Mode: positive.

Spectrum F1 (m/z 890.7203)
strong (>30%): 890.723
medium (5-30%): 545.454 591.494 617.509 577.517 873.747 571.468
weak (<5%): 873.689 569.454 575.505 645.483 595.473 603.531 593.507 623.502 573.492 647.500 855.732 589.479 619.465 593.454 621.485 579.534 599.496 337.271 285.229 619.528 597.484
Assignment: The ion is C57H96NO6+. Likely class: Glycerolipids. (p = 0.99). Observed at 9.6 min.

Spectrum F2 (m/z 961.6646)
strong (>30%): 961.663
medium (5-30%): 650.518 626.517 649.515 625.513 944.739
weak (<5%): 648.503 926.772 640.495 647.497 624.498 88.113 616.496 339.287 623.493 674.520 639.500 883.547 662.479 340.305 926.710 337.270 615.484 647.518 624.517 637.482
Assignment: Tentative composition C61H94KO6+. Observed at 9.6 min.

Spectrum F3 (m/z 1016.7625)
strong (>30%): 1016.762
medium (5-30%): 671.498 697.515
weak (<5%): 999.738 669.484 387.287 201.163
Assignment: Likely formula C67H98O6 ([M+NH4]+, ion C67H102NO6+). Likely class: Glycerolipids. (p = 0.96). Observed at 9.6 min.

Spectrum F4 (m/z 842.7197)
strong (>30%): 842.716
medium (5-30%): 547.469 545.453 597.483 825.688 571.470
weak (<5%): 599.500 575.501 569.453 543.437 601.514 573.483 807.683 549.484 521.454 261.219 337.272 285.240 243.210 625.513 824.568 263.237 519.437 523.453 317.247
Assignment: The ion is C53H96NO6+. Likely class: Glycerolipids. (p = 1.00). Observed at 9.8 min.

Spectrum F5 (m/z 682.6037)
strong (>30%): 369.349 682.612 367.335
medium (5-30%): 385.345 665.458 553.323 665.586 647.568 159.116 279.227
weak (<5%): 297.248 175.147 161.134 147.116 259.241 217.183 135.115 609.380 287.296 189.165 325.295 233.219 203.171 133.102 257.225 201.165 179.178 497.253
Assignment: Lipid CE 18:2;O (C45H76O3, [M+NH4]+); chains and positions are not fixed. (p = 0.90). Observed at 9.9 min.

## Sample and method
Organism or sample type: Rattus norvegicus
Study design: Plasma metabolomics of rats selected for high or low response to training (HRT, LRT) or high or low intrinsic running capacity (HCR, LCR). Aged rats were trained or left untrained, and young, mature and old animals were compared.
Sample: material: plasma; method: RP LC-QTOF
Project: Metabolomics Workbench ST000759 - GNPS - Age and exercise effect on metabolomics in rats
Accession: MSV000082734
